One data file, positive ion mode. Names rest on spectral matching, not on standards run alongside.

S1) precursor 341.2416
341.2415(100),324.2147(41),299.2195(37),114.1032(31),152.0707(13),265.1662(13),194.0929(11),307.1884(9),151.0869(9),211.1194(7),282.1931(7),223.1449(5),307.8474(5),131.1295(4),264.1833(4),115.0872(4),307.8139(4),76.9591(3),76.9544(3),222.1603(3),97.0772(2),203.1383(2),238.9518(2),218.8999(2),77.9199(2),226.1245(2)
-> C14H29N8O2+; most likely C14H28N8O2 as [M+H]+. No structure assigned. (p = 0.98). Elutes at 1.3 min.
Peaks:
  97.0772 C5H9N2+
  114.1032 C5H12N3+
  115.0872 C5H11N2O+
  131.1295 C5H15N4+
  151.0869 C8H11N2O+
  152.0707 C8H10NO2+
  194.0929 C9H12N3O2+
  211.1194 C9H15N4O2+
  264.1833 C13H22N5O+
  282.1931 C13H24N5O2+
  299.2195 C13H27N6O2+
  324.2147 C14H26N7O2+
  341.2415 C14H29N8O2+ precursor

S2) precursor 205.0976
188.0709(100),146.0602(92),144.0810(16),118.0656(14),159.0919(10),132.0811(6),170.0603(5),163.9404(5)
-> C11H12N2O2, seen as [M+H]+. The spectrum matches Tryptophan, NC(Cc1c[nH]c2ccccc12)C(=O)O (MSI level 2). Ambiguous: O=C(O)CNCc1c[nH]c2ccccc12 fits too. Class: Organoheterocyclic compounds > Indoles and derivatives. Elutes at 2.0 min.
Peaks:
  118.0656 C8H8N+
  132.0811 C9H10N+
  144.0810 C10H10N+
  146.0602 C9H8NO+
  159.0919 C10H11N2+
  170.0603 C11H8NO+
  188.0709 C11H10NO2+

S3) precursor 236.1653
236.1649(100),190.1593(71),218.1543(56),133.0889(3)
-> C14H22NO2+; most likely C14H21NO2 as [M+H]+. No structure assigned. Class: Pyridines and derivatives. (p = 0.99). Elutes at 3.1 min.
Peaks:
  190.1593 C13H20N+
  218.1543 C14H20NO+
  236.1649 C14H22NO2+ precursor

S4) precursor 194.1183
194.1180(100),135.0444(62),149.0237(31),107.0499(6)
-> Composition C11H16NO2+; not identified further. (p = 1.00). Elutes at 3.2 min.
Peaks:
  107.0499 C7H7O+
  135.0444 C8H7O2+
  194.1180 C11H16NO2+ precursor

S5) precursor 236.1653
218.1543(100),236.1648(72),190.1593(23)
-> C14H22NO2+; most likely C14H21NO2 as [M+H]+. No structure assigned. Class: Pyridines and derivatives. (p = 0.99). Elutes at 3.4 min.
Peaks:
  190.1593 C13H20N+
  218.1543 C14H20NO+
  236.1648 C14H22NO2+ precursor

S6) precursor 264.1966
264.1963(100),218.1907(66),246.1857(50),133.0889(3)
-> C16H26NO2+; most likely C16H25NO2 as [M+H]+. No structure assigned. (p = 0.99). Elutes at 3.7 min.
Peaks:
  218.1907 C15H24N+
  246.1857 C16H24NO+
  264.1963 C16H26NO2+ precursor

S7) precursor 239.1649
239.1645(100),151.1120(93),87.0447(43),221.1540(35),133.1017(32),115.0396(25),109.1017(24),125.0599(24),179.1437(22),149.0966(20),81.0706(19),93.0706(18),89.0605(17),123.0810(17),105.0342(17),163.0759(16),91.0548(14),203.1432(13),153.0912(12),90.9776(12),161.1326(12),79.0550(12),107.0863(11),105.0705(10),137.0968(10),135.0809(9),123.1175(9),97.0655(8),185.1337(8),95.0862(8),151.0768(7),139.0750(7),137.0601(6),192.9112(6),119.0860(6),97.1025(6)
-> Composition C14H23O3+; not identified further. (p = 0.99). Elutes at 4.5 min.
Peaks:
  79.0550 C6H7+
  81.0706 C6H9+
  87.0447 C4H7O2+
  91.0548 C7H7+
  93.0706 C7H9+
  95.0862 C7H11+
  97.0655 C6H9O+
  97.1025 C7H13+
  105.0342 C7H5O+
  105.0705 C8H9+
  107.0863 C8H11+
  109.1017 C8H13+
  115.0396 C5H7O3+
  119.0860 C9H11+
  123.0810 C8H11O+
  123.1175 C9H15+
  125.0599 C7H9O2+
  133.1017 C10H13+
  135.0809 C9H11O+
  137.0601 C8H9O2+
  137.0968 C9H13O+
  149.0966 C10H13O+
  151.0768 C9H11O2+
  151.1120 C10H15O+
  153.0912 C9H13O2+
  161.1326 C12H17+
  179.1437 C12H19O+
  185.1337 C14H17+
  203.1432 C14H19O+
  221.1540 C14H21O2+
  239.1645 C14H23O3+ precursor

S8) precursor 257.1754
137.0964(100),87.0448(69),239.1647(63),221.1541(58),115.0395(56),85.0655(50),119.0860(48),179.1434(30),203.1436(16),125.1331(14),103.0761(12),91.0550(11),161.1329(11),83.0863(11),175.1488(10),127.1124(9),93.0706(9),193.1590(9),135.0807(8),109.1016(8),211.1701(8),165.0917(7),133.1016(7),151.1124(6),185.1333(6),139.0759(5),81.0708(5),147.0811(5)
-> Composition C14H25O4+; not identified further. (p = 0.98). Elutes at 4.5 min.
Peaks:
  81.0708 C6H9+
  83.0863 C6H11+
  85.0655 C5H9O+
  87.0448 C4H7O2+
  91.0550 C7H7+
  93.0706 C7H9+
  103.0761 C5H11O2+
  109.1016 C8H13+
  115.0395 C5H7O3+
  119.0860 C9H11+
  125.1331 C9H17+
  127.1124 C8H15O+
  133.1016 C10H13+
  135.0807 C9H11O+
  137.0964 C9H13O+
  139.0759 C8H11O2+
  151.1124 C10H15O+
  161.1329 C12H17+
  175.1488 C13H19+
  179.1434 C12H19O+
  185.1333 C14H17+
  193.1590 C13H21O+
  203.1436 C14H19O+
  211.1701 C13H23O2+
  221.1541 C14H21O2+
  239.1647 C14H23O3+

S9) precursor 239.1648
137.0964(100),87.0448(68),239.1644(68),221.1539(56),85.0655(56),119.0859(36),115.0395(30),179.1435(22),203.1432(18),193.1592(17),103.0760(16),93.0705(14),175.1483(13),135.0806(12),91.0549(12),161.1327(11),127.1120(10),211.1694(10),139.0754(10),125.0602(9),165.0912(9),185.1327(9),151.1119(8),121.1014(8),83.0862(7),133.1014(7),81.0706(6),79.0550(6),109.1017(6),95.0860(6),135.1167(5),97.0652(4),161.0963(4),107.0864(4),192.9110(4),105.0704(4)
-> Composition C14H23O3+; not identified further. (p = 0.99). Elutes at 4.5 min.
Peaks:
  79.0550 C6H7+
  81.0706 C6H9+
  83.0862 C6H11+
  85.0655 C5H9O+
  87.0448 C4H7O2+
  91.0549 C7H7+
  93.0705 C7H9+
  95.0860 C7H11+
  97.0652 C6H9O+
  103.0760 C5H11O2+
  105.0704 C8H9+
  107.0864 C8H11+
  109.1017 C8H13+
  115.0395 C5H7O3+
  119.0859 C9H11+
  121.1014 C9H13+
  125.0602 C7H9O2+
  127.1120 C8H15O+
  133.1014 C10H13+
  135.0806 C9H11O+
  135.1167 C10H15+
  137.0964 C9H13O+
  139.0754 C8H11O2+
  151.1119 C10H15O+
  161.0963 C11H13O+
  161.1327 C12H17+
  165.0912 C10H13O2+
  175.1483 C13H19+
  179.1435 C12H19O+
  185.1327 C14H17+
  193.1592 C13H21O+
  203.1432 C14H19O+
  211.1694 C13H23O2+
  221.1539 C14H21O2+
  239.1644 C14H23O3+ precursor

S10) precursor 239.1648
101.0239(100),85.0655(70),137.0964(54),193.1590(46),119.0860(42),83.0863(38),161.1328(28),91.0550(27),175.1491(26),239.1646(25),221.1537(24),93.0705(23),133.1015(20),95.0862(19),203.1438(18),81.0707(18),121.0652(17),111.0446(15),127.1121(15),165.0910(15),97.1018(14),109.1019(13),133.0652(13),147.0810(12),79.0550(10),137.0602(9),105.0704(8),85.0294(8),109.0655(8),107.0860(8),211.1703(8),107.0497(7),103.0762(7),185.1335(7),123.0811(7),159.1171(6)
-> Composition C14H23O3+; not identified further. (p = 1.00). Elutes at 4.6 min.
Peaks:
  79.0550 C6H7+
  81.0707 C6H9+
  83.0863 C6H11+
  85.0294 C4H5O2+
  85.0655 C5H9O+
  91.0550 C7H7+
  93.0705 C7H9+
  95.0862 C7H11+
  97.1018 C7H13+
  101.0239 C4H5O3+
  103.0762 C5H11O2+
  105.0704 C8H9+
  107.0497 C7H7O+
  107.0860 C8H11+
  109.0655 C7H9O+
  109.1019 C8H13+
  111.0446 C6H7O2+
  119.0860 C9H11+
  121.0652 C8H9O+
  123.0811 C8H11O+
  127.1121 C8H15O+
  133.1015 C10H13+
  137.0602 C8H9O2+
  137.0964 C9H13O+
  159.1171 C12H15+
  161.1328 C12H17+
  165.0910 C10H13O2+
  175.1491 C13H19+
  185.1335 C14H17+
  193.1590 C13H21O+
  203.1438 C14H19O+
  211.1703 C13H23O2+
  221.1537 C14H21O2+
  239.1646 C14H23O3+ precursor

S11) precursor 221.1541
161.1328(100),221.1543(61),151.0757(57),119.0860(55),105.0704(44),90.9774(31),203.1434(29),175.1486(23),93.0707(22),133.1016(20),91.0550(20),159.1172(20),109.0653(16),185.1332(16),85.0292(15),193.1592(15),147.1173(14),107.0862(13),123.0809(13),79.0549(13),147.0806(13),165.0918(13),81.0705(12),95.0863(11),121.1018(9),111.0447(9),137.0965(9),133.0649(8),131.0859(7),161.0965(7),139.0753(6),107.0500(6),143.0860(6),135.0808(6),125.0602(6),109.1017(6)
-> Composition C14H21O2+; not identified further. (p = 1.00). Elutes at 4.7 min.
Peaks:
  79.0549 C6H7+
  81.0705 C6H9+
  85.0292 C4H5O2+
  91.0550 C7H7+
  93.0707 C7H9+
  95.0863 C7H11+
  105.0704 C8H9+
  107.0500 C7H7O+
  107.0862 C8H11+
  109.0653 C7H9O+
  109.1017 C8H13+
  111.0447 C6H7O2+
  119.0860 C9H11+
  121.1018 C9H13+
  123.0809 C8H11O+
  125.0602 C7H9O2+
  131.0859 C10H11+
  133.0649 C9H9O+
  133.1016 C10H13+
  135.0808 C9H11O+
  137.0965 C9H13O+
  139.0753 C8H11O2+
  143.0860 C11H11+
  147.0806 C10H11O+
  147.1173 C11H15+
  151.0757 C9H11O2+
  159.1172 C12H15+
  161.0965 C11H13O+
  161.1328 C12H17+
  165.0918 C10H13O2+
  175.1486 C13H19+
  185.1332 C14H17+
  193.1592 C13H21O+
  203.1434 C14H19O+
  221.1543 C14H21O2+ precursor

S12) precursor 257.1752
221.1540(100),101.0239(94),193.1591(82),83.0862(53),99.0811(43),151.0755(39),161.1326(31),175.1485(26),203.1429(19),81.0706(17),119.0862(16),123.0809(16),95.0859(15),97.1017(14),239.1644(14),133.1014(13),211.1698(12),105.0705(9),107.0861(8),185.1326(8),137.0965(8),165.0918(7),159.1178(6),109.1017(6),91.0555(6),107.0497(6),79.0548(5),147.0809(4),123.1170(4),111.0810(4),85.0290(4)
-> Composition C14H25O4+; not identified further. Class: Fatty Acyls. (p = 1.00). Elutes at 4.8 min.
Peaks:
  79.0548 C6H7+
  81.0706 C6H9+
  83.0862 C6H11+
  85.0290 C4H5O2+
  91.0555 C7H7+
  95.0859 C7H11+
  97.1017 C7H13+
  99.0811 C6H11O+
  101.0239 C4H5O3+
  105.0705 C8H9+
  107.0497 C7H7O+
  107.0861 C8H11+
  109.1017 C8H13+
  111.0810 C7H11O+
  119.0862 C9H11+
  123.0809 C8H11O+
  123.1170 C9H15+
  133.1014 C10H13+
  137.0965 C9H13O+
  159.1178 C12H15+
  161.1326 C12H17+
  175.1485 C13H19+
  185.1326 C14H17+
  193.1591 C13H21O+
  211.1698 C13H23O2+
  221.1540 C14H21O2+
  239.1644 C14H23O3+

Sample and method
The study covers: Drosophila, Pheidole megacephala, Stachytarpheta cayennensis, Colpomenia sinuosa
Instrument: Q Exactive
Run details: latitude and longitude as deposited: 21.63 N, 158.05 W; method: C18 reverse phase, positive mode, Q Exactive; extract: methanol-water (4:1); material: insect
Title: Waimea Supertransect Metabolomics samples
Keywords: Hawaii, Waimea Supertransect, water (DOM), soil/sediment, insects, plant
